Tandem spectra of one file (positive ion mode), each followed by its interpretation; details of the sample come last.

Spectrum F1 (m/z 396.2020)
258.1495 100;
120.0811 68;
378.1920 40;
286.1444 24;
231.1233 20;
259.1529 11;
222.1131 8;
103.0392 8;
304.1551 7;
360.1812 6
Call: Likely formula C20H29NO7 ([M+H]+, ion C20H30NO7+). Likely class: Carboxylic acids and derivatives. Confidence 1.00. Observed at 4.3 min.
Assigned peaks: 103.0392: C4H7O3+ | 120.0811: C8H10N+ | 222.1131: C12H16NO3+ (C8H14O4 lost) | 231.1233: C11H19O5+ (C9H11NO2 lost) | 258.1495: C16H20NO2+ (C4H10O5 lost) | 286.1444: C17H20NO3+ (C3H10O4 lost) | 304.1551: C17H22NO4+ (C3H8O3 lost) | 360.1812: C20H26NO5+ (2 H2O lost) | 378.1920: C20H28NO6+ (H2O lost)

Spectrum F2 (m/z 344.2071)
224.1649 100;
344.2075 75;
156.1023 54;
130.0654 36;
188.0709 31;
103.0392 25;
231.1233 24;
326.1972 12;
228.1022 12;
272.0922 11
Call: Ion formula C17H30NO6+; adduct and structure open. Confidence 0.99. Observed at 4.4 min.
Assigned peaks: 103.0392: C4H7O3+ | 130.0654: C9H8N+ | 156.1023: C8H14NO2+ (C9H16O4 lost) | 188.0709: C11H10NO2+ (C6H20O4 lost) | 224.1649: C13H22NO2+ (C4H8O4 lost) | 228.1022: C14H14NO2+ (C3H16O4 lost) | 231.1233: C11H19O5+ (C6H11NO lost) | 326.1972: C17H28NO5+ (H2O lost) | 344.2075: C17H30NO6+ precursor

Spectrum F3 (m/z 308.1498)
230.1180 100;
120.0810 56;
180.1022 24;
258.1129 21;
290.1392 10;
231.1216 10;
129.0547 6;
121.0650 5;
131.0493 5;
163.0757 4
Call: Likely formula C16H21NO5 ([M+H]+, ion C16H22NO5+). Likely class: Carboxylic acids and derivatives. Confidence 0.99. Observed at 4.4 min.
Assigned peaks: 120.0810: C8H10N+ (C8H12O5 lost) | 121.0650: C8H9O+ (C8H13NO4 lost) | 129.0547: C6H9O3+ (C10H13NO2 lost) | 131.0493: C9H7O+ (C7H15NO4 lost) | 163.0757: C10H11O2+ (C6H11NO3 lost) | 180.1022: C10H14NO2+ (C6H8O3 lost) | 230.1180: C14H16NO2+ (C2H6O3 lost) | 258.1129: C15H16NO3+ (CH6O2 lost) | 290.1392: C16H20NO4+ (H2O lost)

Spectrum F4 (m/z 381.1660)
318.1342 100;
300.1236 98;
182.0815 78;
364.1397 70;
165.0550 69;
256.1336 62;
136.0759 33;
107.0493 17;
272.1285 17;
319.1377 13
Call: Ion formula C18H25N2O7+; adduct and structure open. Likely class: Carboxylic acids and derivatives. Confidence 1.00. Observed at 4.4 min.
Assigned peaks: 107.0493: C7H7O+ | 136.0759: C8H10NO+ | 165.0550: C9H9O3+ | 182.0815: C9H12NO3+ (C9H13NO4 lost) | 256.1336: C16H18NO2+ (C2H7NO5 lost) | 272.1285: C16H18NO3+ (C2H7NO4 lost) | 300.1236: C17H18NO4+ (CH7NO3 lost) | 318.1342: C17H20NO5+ (CH5NO2 lost) | 364.1397: C18H22NO7+ (NH3 lost)

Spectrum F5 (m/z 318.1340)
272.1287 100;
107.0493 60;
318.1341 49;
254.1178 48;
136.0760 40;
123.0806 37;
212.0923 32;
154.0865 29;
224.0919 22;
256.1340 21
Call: Ion formula C17H20NO5+; adduct and structure open. Confidence 0.99. Observed at 4.4 min.
Assigned peaks: 107.0493: C7H7O+ | 123.0806: C8H11O+ (C9H9NO4 lost) | 136.0760: C8H10NO+ (C9H10O4 lost) | 154.0865: C8H12NO2+ (C9H8O3 lost) | 212.0923: C10H14NO4+ (C7H6O lost) | 224.0919: C11H14NO4+ (C6H6O lost) | 254.1178: C16H16NO2+ (CH2O2 + H2O lost) | 256.1340: C16H18NO2+ (CH2O3 lost) | 272.1287: C16H18NO3+ (CH2O2 lost) | 318.1341: C17H20NO5+ precursor

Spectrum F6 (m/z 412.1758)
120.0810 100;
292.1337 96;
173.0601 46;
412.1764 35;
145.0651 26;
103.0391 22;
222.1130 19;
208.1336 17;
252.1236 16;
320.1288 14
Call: Ion formula C23H26NO6+; adduct and structure open. Confidence 0.91. Observed at 4.4 min.
Assigned peaks: 103.0391: C4H7O3+ | 120.0810: C8H10N+ | 145.0651: C10H9O+ | 173.0601: C11H9O2+ | 208.1336: C12H18NO2+ | 222.1130: C12H16NO3+ (C11H10O3 lost) | 252.1236: C13H18NO4+ (C10H8O2 lost) | 292.1337: C19H18NO2+ (C4H8O4 lost) | 320.1288: C20H18NO3+ (C3H8O3 lost) | 412.1764: C23H26NO6+ precursor

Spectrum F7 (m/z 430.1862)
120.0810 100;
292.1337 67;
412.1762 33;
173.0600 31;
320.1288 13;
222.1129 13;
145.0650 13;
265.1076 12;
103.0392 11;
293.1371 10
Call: Likely formula C23H27NO7 ([M+H]+, ion C23H28NO7+). Likely class: Carboxylic acids and derivatives. Confidence 1.00. Observed at 4.4 min.
Assigned peaks: 103.0392: C4H7O3+ | 120.0810: C8H10N+ | 145.0650: C10H9O+ | 173.0600: C11H9O2+ | 222.1129: C12H16NO3+ | 265.1076: C14H17O5+ (C9H11NO2 lost) | 292.1337: C19H18NO2+ (C4H10O5 lost) | 320.1288: C20H18NO3+ (C3H10O4 lost) | 412.1762: C23H26NO6+ (H2O lost)

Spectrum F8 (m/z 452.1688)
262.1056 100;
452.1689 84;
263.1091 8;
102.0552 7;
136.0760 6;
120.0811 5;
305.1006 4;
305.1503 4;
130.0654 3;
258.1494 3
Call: Likely formula C23H27NO7 ([M+Na]+, ion C23H27NNaO7+). Likely class: Carboxylic acids and derivatives. This ion alone may not settle the call. Confidence 0.93. Observed at 4.4 min.
Assigned peaks: 102.0552: C4H8NO2+ | 120.0811: C8H10N+ | 136.0760: C8H10NO+ | 262.1056: C12H17NNaO4+ (C11H10O3 lost) | 452.1689: C23H27NNaO7+ precursor

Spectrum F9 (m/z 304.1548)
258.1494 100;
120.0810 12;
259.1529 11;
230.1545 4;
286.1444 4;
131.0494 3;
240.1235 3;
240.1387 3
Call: Ion formula C17H22NO4+; adduct and structure open. Likely class: Carboxylic acids and derivatives. Confidence 1.00. Observed at 4.4 min.
Assigned peaks: 120.0810: C8H10N+ (C9H12O4 lost) | 230.1545: C15H20NO+ (C2H2O3 lost) | 258.1494: C16H20NO2+ (CH2O2 lost) | 286.1444: C17H20NO3+ (H2O lost)

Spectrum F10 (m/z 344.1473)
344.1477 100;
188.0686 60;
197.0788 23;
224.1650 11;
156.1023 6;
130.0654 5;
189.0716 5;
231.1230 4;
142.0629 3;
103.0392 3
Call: Likely formula C17H23NO5 ([M+Na]+, ion C17H23NNaO5+). Likely class: Carboxylic acids and derivatives. This ion alone may not settle the call. Confidence 0.92. Observed at 4.4 min.
Assigned peaks: 103.0392: C4H7O3+ | 130.0654: C9H8N+ | 142.0629: C8H9NNa+ | 156.1023: C8H14NO2+ (C9H9NaO3 lost) | 188.0686: C9H11NNaO2+ (C8H12O3 lost) | 197.0788: C8H14NaO4+ (C9H9NO lost) | 224.1650: C13H22NO2+ (C4HNaO3 lost) | 231.1230: C11H19O5+ (C6H4NNa lost) | 344.1477: C17H23NNaO5+ precursor

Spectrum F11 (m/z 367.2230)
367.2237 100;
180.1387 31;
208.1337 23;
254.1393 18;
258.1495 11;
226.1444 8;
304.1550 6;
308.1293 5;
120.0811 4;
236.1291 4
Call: Tentative composition C19H31N2O5+. Confidence 0.58. Observed at 4.4 min.
Assigned peaks: 120.0811: C8H10N+ | 180.1387: C11H18NO+ (C8H13NO4 lost) | 208.1337: C12H18NO2+ (C7H13NO3 lost) | 226.1444: C12H20NO3+ (C7H11NO2 lost) | 236.1291: C13H18NO3+ (C6H13NO2 lost) | 254.1393: C13H20NO4+ (C6H11NO lost) | 258.1495: C16H20NO2+ (C3H11NO3 lost) | 304.1550: C17H22NO4+ (C2H9NO lost) | 367.2237: C19H31N2O5+ precursor

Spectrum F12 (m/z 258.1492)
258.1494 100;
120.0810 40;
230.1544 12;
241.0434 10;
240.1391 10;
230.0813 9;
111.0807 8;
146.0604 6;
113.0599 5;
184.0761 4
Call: Ion formula C16H20NO2+; adduct and structure open. Confidence 0.99. Observed at 4.5 min.
Assigned peaks: 111.0807: C7H11O+ (C9H9NO lost) | 113.0599: C6H9O2+ (C10H11N lost) | 120.0810: C8H10N+ (C8H10O2 lost) | 146.0604: C9H8NO+ (C7H12O lost) | 184.0761: C12H10NO+ (C4H10O lost) | 230.1544: C15H20NO+ (CO lost) | 240.1391: C16H18NO+ (H2O lost) | 258.1494: C16H20NO2+ precursor

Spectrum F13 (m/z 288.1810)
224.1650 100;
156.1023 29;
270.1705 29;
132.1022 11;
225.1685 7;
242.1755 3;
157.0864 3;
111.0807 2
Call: Likely formula C14H25NO5 ([M+H]+, ion C14H26NO5+). Likely class: Carboxylic acids and derivatives. Confidence 0.99. Observed at 4.5 min.
Assigned peaks: 132.1022: C6H14NO2+ (C8H12O3 lost) | 156.1023: C8H14NO2+ (C6H12O3 lost) | 224.1650: C13H22NO2+ (CH2O2 + H2O lost) | 270.1705: C14H24NO4+ (H2O lost)

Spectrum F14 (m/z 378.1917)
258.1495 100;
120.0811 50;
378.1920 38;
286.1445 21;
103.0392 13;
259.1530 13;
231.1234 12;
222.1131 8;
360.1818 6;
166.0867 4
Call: Ion formula C20H28NO6+; adduct and structure open. Likely class: Carboxylic acids and derivatives. Confidence 0.99. Observed at 4.6 min.
Assigned peaks: 103.0392: C4H7O3+ | 120.0811: C8H10N+ | 166.0867: C9H12NO2+ | 222.1131: C12H16NO3+ (C8H12O3 lost) | 231.1234: C11H19O5+ (C9H9NO lost) | 258.1495: C16H20NO2+ (C4H8O4 lost) | 286.1445: C17H20NO3+ (C3H8O3 lost) | 360.1818: C20H26NO5+ (H2O lost) | 378.1920: C20H28NO6+ precursor

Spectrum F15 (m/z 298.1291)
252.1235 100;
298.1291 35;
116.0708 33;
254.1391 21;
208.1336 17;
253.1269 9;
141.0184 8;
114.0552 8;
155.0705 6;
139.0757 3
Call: Likely formula C14H19NO6 ([M+H]+, ion C14H20NO6+). Likely class: Carboxylic acids and derivatives. Confidence 0.93. Observed at 4.6 min.
Assigned peaks: 114.0552: C5H8NO2+ (C9H12O4 lost) | 116.0708: C5H10NO2+ (C9H10O4 lost) | 141.0184: C6H5O4+ (C8H15NO2 lost) | 155.0705: C8H11O3+ (C6H9NO3 lost) | 208.1336: C12H18NO2+ (C2H2O4 lost) | 252.1235: C13H18NO4+ (CH2O2 lost) | 254.1391: C13H20NO4+ (CO2 lost) | 298.1291: C14H20NO6+ precursor

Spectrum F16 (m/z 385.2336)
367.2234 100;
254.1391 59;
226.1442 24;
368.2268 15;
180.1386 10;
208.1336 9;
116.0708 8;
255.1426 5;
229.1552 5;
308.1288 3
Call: Likely formula C19H32N2O6 ([M+H]+, ion C19H33N2O6+). Likely class: Carboxylic acids and derivatives. Confidence 0.99. Observed at 4.6 min.
Assigned peaks: 116.0708: C5H10NO2+ | 180.1386: C11H18NO+ | 208.1336: C12H18NO2+ (C7H15NO4 lost) | 226.1442: C12H20NO3+ (C7H13NO3 lost) | 229.1552: C11H21N2O3+ (C8H12O3 lost) | 254.1391: C13H20NO4+ (C6H13NO2 lost) | 367.2234: C19H31N2O5+ (H2O lost)

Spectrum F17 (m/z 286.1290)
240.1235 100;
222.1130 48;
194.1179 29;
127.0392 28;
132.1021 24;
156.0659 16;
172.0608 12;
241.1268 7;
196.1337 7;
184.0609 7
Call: Ion formula C13H20NO6+; adduct and structure open. Likely class: Carboxylic acids and derivatives. Confidence 1.00. Observed at 4.6 min.
Assigned peaks: 127.0392: C6H7O3+ (C7H13NO3 lost) | 132.1021: C6H14NO2+ (C7H6O4 lost) | 156.0659: C7H10NO3+ (C6H10O3 lost) | 172.0608: C7H10NO4+ (C6H10O2 lost) | 184.0609: C8H10NO4+ (C5H10O2 lost) | 194.1179: C11H16NO2+ (C2H4O4 lost) | 196.1337: C11H18NO2+ (C2H2O4 lost) | 222.1130: C12H16NO3+ (CH2O2 + H2O lost) | 240.1235: C12H18NO4+ (CH2O2 lost)

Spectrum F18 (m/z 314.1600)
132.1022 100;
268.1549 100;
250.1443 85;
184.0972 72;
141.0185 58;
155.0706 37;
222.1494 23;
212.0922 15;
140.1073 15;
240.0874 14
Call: Likely formula C15H23NO6 ([M+H]+, ion C15H24NO6+). Likely class: Carboxylic acids and derivatives. Confidence 0.98. Observed at 4.6 min.
Assigned peaks: 132.1022: C6H14NO2+ (C9H10O4 lost) | 140.1073: C8H14NO+ (C7H10O5 lost) | 141.0185: C6H5O4+ (C9H19NO2 lost) | 155.0706: C8H11O3+ (C7H13NO3 lost) | 184.0972: C9H14NO3+ (C6H10O3 lost) | 212.0922: C10H14NO4+ (C5H10O2 lost) | 222.1494: C13H20NO2+ (C2H4O4 lost) | 240.0874: C11H14NO5+ (C4H10O lost) | 250.1443: C14H20NO3+ (CH2O2 + H2O lost) | 268.1549: C14H22NO4+ (CH2O2 lost)

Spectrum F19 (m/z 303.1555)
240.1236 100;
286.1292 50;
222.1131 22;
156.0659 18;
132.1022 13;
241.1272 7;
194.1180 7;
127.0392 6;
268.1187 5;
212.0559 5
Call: Likely formula C13H19NO6 ([M+NH4]+, ion C13H23N2O6+). Likely class: Carboxylic acids and derivatives. Confidence 0.99. Observed at 4.6 min.
Assigned peaks: 127.0392: C6H7O3+ (C7H16N2O3 lost) | 132.1022: C6H14NO2+ (C7H9NO4 lost) | 156.0659: C7H10NO3+ (C6H13NO3 lost) | 194.1180: C11H16NO2+ (C2H7NO4 lost) | 222.1131: C12H16NO3+ (CH7NO3 lost) | 240.1236: C12H18NO4+ (CH5NO2 lost) | 268.1187: C13H18NO5+ (H2O + NH3 lost) | 286.1292: C13H20NO6+ (NH3 lost)

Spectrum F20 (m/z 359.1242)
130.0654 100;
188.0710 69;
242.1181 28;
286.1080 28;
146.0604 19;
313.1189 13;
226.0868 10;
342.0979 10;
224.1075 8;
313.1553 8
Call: Likely formula C18H18N2O6 ([M+H]+, ion C18H19N2O6+). Likely class: Carboxylic acids and derivatives. Confidence 0.99. Observed at 4.6 min.
Assigned peaks: 130.0654: C9H8N+ | 146.0604: C9H8NO+ | 188.0710: C11H10NO2+ (C7H9NO4 lost) | 224.1075: C15H14NO+ (C3H5NO5 lost) | 226.0868: C14H12NO2+ (C4H7NO4 lost) | 242.1181: C15H16NO2+ (C3H3NO4 lost) | 286.1080: C16H16NO4+ (C2H3NO2 lost) | 313.1189: C17H17N2O4+ (CH2O2 lost) | 342.0979: C18H16NO6+ (NH3 lost)
Structure candidates for C18H18N2O6 [M+H]+, most likely first: CC1(C)OC(=O)C(=CNC(Cc2c[nH]c3ccccc23)C(=O)O)C(=O)O1 (0.15) | something else (0.85)

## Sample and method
Organism: Novosphingobium sp. CF614
Instrument: Q Exactive
This injection: medium: R2A; extract: methanol-water (1:1); method: C18 reverse phase, positive mode, Q Exactive; strain: Novosphingobium sp. CF614; material: culture supernatant
Data set: Populus trees 153 microbial isolates
Tags: Populus tree, Plant-microbiome
